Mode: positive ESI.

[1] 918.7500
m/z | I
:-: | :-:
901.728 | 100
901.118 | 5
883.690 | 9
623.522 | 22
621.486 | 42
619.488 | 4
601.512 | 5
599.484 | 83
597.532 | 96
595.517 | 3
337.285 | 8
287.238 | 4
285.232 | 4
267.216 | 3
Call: Ion formula C59H100NO6+; adduct and structure open. Class: Glycerolipids. Estimated probability 0.92. Eluted at 1560 s.
Assigned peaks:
901.728 C59H97O6+
623.522 C38H71O6+
621.486 C41H65O4+

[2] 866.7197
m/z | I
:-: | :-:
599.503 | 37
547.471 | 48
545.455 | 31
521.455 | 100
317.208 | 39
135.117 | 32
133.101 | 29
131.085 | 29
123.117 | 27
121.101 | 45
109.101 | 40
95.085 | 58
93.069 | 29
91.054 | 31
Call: [M+NH4]+ of TG 52:7, C55H92O6 (rule-based lipid annotation). Eluted at 1562 s.
Assigned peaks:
599.503 C39H67O4+
547.471 C35H63O4+
545.455 C35H61O4+
521.455 C33H61O4+
135.117 C10H15+
133.101 C10H13+
131.085 C10H11+
123.117 C9H15+
121.101 C9H13+
109.101 C8H13+
95.085 C7H11+
93.069 C7H9+
91.054 C7H7+

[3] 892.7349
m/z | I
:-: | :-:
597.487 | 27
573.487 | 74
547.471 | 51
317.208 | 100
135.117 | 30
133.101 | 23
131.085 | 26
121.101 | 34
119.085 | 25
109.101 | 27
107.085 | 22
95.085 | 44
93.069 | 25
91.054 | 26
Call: Level 3: TG 54:8 | C57H94O6 | [M+NH4]+. Eluted at 1565 s.
Assigned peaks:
597.487 C39H65O4+
573.487 C37H65O4+
547.471 C35H63O4+
135.117 C10H15+
133.101 C10H13+
131.085 C10H11+
121.101 C9H13+
119.085 C9H11+
109.101 C8H13+
107.085 C8H11+
95.085 C7H11+
93.069 C7H9+
91.054 C7H7+

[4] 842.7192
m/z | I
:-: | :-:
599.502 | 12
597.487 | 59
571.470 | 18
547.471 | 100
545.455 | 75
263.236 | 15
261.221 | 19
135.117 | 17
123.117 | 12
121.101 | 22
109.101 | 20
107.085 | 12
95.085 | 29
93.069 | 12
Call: Level 3: TG 50:5 | C53H92O6 | [M+NH4]+. Sum composition; the individual chains are not resolved. Eluted at 1568 s.
Assigned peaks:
599.502 C39H67O4+
597.487 C39H65O4+
571.470 C37H63O4+
547.471 C35H63O4+
545.455 C35H61O4+
263.236 C18H31O+
261.221 C18H29O+
135.117 C10H15+
123.117 C9H15+
121.101 C9H13+
109.101 C8H13+
107.085 C8H11+
95.085 C7H11+
93.069 C7H9+

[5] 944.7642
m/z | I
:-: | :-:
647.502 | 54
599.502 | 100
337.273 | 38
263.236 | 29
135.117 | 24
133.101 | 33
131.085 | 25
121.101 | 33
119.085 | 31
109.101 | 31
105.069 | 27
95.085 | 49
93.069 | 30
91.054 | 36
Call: [M+NH4]+ of TG 58:10, C61H98O6 (rule-based lipid annotation). Eluted at 1574 s.
Assigned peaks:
647.502 C43H67O4+
599.502 C39H67O4+
337.273 C21H37O3+
263.236 C18H31O+
135.117 C10H15+
133.101 C10H13+
131.085 C10H11+
121.101 C9H13+
119.085 C9H11+
109.101 C8H13+
105.069 C8H9+
95.085 C7H11+
93.069 C7H9+
91.054 C7H7+

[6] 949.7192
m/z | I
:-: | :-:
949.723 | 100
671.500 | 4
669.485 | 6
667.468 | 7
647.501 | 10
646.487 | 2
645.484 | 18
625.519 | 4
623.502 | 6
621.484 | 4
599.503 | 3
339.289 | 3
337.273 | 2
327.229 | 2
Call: Best ion formula, uncertain: C61H98NaO6+. Eluted at 1582 s.
Assigned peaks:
949.723 precursor
625.519 C41H69O4+
599.503 C39H67O4+
339.289 C21H39O3+
337.273 C21H37O3+
327.229 C20H32NaO2+

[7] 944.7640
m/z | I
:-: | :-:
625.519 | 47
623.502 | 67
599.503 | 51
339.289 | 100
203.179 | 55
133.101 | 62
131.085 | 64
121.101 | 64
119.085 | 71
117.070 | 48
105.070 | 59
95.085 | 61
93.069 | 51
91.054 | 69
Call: Level 3: TG 58:10 | C61H98O6 | [M+NH4]+. Eluted at 1585 s.
Assigned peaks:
625.519 C41H69O4+
623.502 C41H67O4+
599.503 C39H67O4+
339.289 C21H39O3+
203.179 C15H23+
133.101 C10H13+
131.085 C10H11+
121.101 C9H13+
119.085 C9H11+
117.070 C9H9+
105.070 C8H9+
95.085 C7H11+
93.069 C7H9+
91.054 C7H7+

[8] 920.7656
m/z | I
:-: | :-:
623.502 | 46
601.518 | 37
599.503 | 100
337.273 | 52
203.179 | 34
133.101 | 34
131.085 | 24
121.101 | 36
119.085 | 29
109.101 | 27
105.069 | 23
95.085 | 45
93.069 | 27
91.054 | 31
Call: Level 3: TG 56:8 | C59H98O6 | [M+NH4]+. Sum composition; the individual chains are not resolved. Eluted at 1588 s.
Assigned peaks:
623.502 C41H67O4+
601.518 C39H69O4+
599.503 C39H67O4+
337.273 C21H37O3+
203.179 C15H23+
133.101 C10H13+
131.085 C10H11+
121.101 C9H13+
119.085 C9H11+
109.101 C8H13+
105.069 C8H9+
95.085 C7H11+
93.069 C7H9+
91.054 C7H7+

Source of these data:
Organism: Homo sapiens
MS platform: LTQ Velos ETD
Study design: Plasma lipidomics (LC-MS/MS) of people in a rare undiagnosed disease network, their relatives and a reference population without known metabolic disease. The design supports comparing patient and family samples against reference individuals, with blanks and NIST plasma QCs monitoring data quality.
Sample metadata: clinical group: undiagnosed disease network participant (proband or relative); material: blood plasma; method: LC-MS/MS lipidomics positive mode
Study: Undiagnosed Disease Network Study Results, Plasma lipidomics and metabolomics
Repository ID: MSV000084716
